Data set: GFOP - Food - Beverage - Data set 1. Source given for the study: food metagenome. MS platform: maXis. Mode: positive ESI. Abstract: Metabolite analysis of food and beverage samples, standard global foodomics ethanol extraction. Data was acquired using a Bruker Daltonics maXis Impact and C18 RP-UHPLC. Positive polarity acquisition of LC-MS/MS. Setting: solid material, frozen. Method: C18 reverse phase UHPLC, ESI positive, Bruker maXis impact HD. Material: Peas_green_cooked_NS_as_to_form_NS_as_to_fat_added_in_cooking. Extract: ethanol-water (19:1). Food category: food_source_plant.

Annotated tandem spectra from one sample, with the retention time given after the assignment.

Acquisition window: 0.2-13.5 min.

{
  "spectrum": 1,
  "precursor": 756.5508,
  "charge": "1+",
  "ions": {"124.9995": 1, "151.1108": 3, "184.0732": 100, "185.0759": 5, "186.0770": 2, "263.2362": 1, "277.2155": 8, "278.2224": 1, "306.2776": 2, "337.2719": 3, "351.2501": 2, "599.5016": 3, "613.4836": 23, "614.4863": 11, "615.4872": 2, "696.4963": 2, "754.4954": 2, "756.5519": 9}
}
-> Level 3: PC 34:3 | C42H78NO8P | [M+H]+. Eluted at 561 s.
Peak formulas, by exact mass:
  m/z 184.0732 C5H15NO4P+
  m/z 277.2155 C18H29O2+
  m/z 613.4836 C39H65O5+
  m/z 756.5519 C42H79NO8P+ precursor

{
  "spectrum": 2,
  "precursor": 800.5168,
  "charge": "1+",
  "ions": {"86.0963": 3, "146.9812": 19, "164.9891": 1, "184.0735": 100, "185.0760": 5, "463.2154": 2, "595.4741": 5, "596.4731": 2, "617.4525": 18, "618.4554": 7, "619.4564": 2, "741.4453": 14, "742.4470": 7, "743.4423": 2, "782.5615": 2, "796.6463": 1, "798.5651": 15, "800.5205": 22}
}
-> Ion formula C44H76NNaO8P+; adduct and structure open. Class: Glycerophospholipids. Eluted at 595 s.
Peak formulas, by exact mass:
  m/z 146.9812 C2H5NaO4P+
  m/z 595.4741 C39H63O4+
  m/z 741.4453 C41H67NaO8P+ (C3H9N lost)
  m/z 800.5205 C44H76NNaO8P+ precursor

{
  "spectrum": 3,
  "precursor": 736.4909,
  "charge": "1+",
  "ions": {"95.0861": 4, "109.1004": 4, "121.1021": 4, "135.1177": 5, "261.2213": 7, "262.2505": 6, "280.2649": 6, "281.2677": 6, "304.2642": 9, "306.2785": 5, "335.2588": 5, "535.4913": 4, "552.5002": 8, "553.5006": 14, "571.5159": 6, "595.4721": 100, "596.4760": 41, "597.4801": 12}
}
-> PE 36:6, C41H70NO8P, [M+H]+; phosphatidylethanolamine by its class-specific fragments. Sum composition; the individual chains are not resolved. Eluted at 586 s.
Peak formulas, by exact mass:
  m/z 135.1177 C10H15+
  m/z 261.2213 C18H29O+
  m/z 304.2642 C20H34NO+
  m/z 306.2785 C20H36NO+
  m/z 335.2588 C21H35O3+
  m/z 552.5002 C34H66NO4+
  m/z 595.4721 C39H63O4+

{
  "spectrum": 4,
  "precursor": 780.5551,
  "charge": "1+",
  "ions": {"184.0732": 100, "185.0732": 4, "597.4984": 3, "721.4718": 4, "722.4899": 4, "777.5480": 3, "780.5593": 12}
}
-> PC 36:5, C44H78NO8P, [M+H]+; phosphatidylcholine by its class-specific fragments. Eluted at 776 s.
Peak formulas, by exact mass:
  m/z 184.0732 C5H15NO4P+
  m/z 780.5593 C44H79NO8P+ precursor

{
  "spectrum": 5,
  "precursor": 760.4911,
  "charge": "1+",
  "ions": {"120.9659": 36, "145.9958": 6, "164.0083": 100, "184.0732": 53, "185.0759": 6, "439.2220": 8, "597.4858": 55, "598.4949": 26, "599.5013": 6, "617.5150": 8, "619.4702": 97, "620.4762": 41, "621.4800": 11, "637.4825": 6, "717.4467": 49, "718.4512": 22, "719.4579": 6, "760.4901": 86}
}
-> Ion formula C41H72NNaO8P+; adduct and structure open. Eluted at 606 s.
Peak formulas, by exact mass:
  m/z 164.0083 C2H8NNaO4P+
  m/z 439.2220 C21H37NaO6P+
  m/z 599.5013 C37H68NaO4+
  m/z 617.5150 C39H69O5+
  m/z 717.4467 C39H67NaO8P+ (C2H5N lost)
  m/z 760.4901 C41H72NNaO8P+ precursor

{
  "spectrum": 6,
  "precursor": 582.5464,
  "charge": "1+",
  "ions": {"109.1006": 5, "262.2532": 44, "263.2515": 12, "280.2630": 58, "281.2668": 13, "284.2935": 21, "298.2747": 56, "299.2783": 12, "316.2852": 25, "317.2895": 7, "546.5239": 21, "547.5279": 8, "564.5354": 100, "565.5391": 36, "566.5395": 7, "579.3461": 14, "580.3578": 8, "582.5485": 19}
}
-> C36H72NO4+; most likely C36H71NO4 as [M+H]+. No structure assigned. Eluted at 676 s.
Peak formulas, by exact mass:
  m/z 109.1006 C8H13+
  m/z 262.2532 C18H32N+
  m/z 280.2630 C18H34NO+
  m/z 298.2747 C18H36NO2+
  m/z 316.2852 C18H38NO3+
  m/z 546.5239 C36H68NO2+ (2 H2O lost)
  m/z 564.5354 C36H70NO3+ (H2O lost)
  m/z 582.5485 C36H72NO4+ precursor

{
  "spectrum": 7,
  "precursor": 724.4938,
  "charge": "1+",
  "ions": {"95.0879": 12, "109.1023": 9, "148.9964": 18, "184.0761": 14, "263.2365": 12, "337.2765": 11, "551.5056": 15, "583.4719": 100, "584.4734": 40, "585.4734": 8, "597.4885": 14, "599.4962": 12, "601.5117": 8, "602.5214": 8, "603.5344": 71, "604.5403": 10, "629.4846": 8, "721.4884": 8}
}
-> Precursor ion composition C40H71NO8P+; no structure assigned. Eluted at 592 s.
Peak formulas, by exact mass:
  m/z 184.0761 C12H10NO+
  m/z 263.2365 C18H31O+
  m/z 337.2765 C24H35N+•
  m/z 551.5056 C35H67O4+
  m/z 583.4719 C38H63O4+
  m/z 597.4885 C39H65O4+
  m/z 603.5344 C39H71O4+

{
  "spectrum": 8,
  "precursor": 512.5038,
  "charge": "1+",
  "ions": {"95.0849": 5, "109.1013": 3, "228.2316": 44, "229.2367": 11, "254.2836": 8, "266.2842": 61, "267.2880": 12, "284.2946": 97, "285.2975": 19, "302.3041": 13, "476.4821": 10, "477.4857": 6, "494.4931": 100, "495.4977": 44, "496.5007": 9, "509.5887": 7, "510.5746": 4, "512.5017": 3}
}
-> C32H65NO3, [M+H]+: Cer 32:0;O2 or an isomer (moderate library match). Only the total of carbons and double bonds is known. Eluted at 662 s.
Peak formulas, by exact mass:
  m/z 95.0849 C7H11+
  m/z 109.1013 C8H13+
  m/z 228.2316 C14H30NO+
  m/z 254.2836 C17H36N+
  m/z 266.2842 C18H36N+
  m/z 284.2946 C18H38NO+
  m/z 476.4821 C32H62NO+ (2 H2O lost)
  m/z 494.4931 C32H64NO2+ (H2O lost)
  m/z 512.5017 C32H66NO3+ precursor

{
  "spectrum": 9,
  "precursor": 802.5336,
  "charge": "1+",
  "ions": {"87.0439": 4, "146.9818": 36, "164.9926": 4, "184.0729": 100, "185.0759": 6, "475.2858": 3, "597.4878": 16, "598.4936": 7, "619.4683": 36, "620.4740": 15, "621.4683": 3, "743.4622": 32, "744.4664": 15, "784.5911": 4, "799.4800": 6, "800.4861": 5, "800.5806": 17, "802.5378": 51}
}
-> Ion formula C44H78NNaO8P+; adduct and structure open. Class: Glycerophospholipids. Eluted at 638 s.
Peak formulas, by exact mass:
  m/z 146.9818 C2H5NaO4P+
  m/z 743.4622 C41H69NaO8P+ (C3H9N lost)
  m/z 802.5378 C44H78NNaO8P+ precursor

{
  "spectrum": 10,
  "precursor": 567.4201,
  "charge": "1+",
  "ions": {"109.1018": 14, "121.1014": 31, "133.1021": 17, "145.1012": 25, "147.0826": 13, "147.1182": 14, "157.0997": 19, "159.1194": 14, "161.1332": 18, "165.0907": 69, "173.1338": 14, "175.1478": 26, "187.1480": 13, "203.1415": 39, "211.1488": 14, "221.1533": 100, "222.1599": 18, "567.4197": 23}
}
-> Ion formula C40H55O2+; adduct and structure open. Class: Prenol lipids. Eluted at 566 s.
Peak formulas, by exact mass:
  m/z 109.1018 C8H13+
  m/z 121.1014 C9H13+
  m/z 133.1021 C10H13+
  m/z 145.1012 C11H13+
  m/z 161.1332 C12H17+
  m/z 165.0907 C10H13O2+
  m/z 175.1478 C13H19+
  m/z 187.1480 C14H19+
  m/z 211.1488 C16H19+
  m/z 221.1533 C14H21O2+
  m/z 567.4197 C40H55O2+ precursor
Ranked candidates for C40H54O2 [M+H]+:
  0.13 CC(C=CC=C(C)C=CC1=C(C)CC(O)CC1(C)C)=CC=CC=C(C)C=CC=C(C)C=CC1C(C)=CC(=O)CC1(C)C
  0.87 something else

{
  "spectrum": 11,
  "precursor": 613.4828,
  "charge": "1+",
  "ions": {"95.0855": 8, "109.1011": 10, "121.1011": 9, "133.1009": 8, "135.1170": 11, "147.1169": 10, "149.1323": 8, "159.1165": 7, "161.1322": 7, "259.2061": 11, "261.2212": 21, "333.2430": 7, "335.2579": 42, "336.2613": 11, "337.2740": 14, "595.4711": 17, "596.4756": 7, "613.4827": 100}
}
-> Ion formula C39H65O5+; adduct and structure open. Eluted at 577 s.
Peak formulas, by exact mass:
  m/z 95.0855 C7H11+
  m/z 109.1011 C8H13+
  m/z 121.1011 C9H13+
  m/z 133.1009 C10H13+
  m/z 135.1170 C10H15+
  m/z 147.1169 C11H15+
  m/z 149.1323 C11H17+
  m/z 159.1165 C12H15+
  m/z 161.1322 C12H17+
  m/z 259.2061 C18H27O+
  m/z 261.2212 C18H29O+
  m/z 333.2430 C21H33O3+
  m/z 335.2579 C21H35O3+
  m/z 337.2740 C21H37O3+
  m/z 595.4711 C39H63O4+ (H2O lost)
  m/z 613.4827 C39H65O5+ precursor

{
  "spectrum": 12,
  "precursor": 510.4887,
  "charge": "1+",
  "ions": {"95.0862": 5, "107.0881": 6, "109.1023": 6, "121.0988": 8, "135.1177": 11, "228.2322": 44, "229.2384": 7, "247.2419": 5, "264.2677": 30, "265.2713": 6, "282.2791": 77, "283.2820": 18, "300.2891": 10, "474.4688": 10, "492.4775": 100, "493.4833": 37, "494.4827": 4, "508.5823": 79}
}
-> C32H64NO3+; most likely C32H63NO3 as [M+H]+. No structure assigned. Eluted at 640 s.
Peak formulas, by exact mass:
  m/z 95.0862 C7H11+
  m/z 135.1177 C10H15+
  m/z 228.2322 C14H30NO+
  m/z 247.2419 C18H31+
  m/z 282.2791 C18H36NO+
  m/z 300.2891 C18H38NO2+
  m/z 474.4688 C32H60NO+ (2 H2O lost)
  m/z 492.4775 C32H62NO2+ (H2O lost)

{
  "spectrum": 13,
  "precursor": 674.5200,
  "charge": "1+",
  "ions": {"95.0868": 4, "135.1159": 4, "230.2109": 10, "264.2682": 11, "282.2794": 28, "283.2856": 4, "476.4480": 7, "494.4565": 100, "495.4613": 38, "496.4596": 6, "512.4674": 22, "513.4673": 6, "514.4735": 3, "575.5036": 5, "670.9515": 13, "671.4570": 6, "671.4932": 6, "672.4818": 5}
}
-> C37H72NO9+; most likely C37H71NO9 as [M+H]+. No structure assigned. Eluted at 562 s.
Peak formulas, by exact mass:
  m/z 230.2109 C13H28NO2+
  m/z 264.2682 C18H34N+
  m/z 282.2794 C18H36NO+
  m/z 476.4480 C31H58NO2+
  m/z 494.4565 C31H60NO3+
  m/z 512.4674 C31H62NO4+
  m/z 513.4673 C35H61O2+

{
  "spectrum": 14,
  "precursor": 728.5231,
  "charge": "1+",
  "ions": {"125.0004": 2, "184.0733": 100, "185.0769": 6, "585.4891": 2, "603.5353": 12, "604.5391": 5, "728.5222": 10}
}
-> phosphatidylcholine; PC 32:3; C40H74NO8P; [M+H]+. Only the total of carbons and double bonds is known. Eluted at 616 s.
Peak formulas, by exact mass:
  m/z 184.0733 C5H15NO4P+
  m/z 603.5353 C39H71O4+
  m/z 728.5222 C40H75NO8P+ precursor
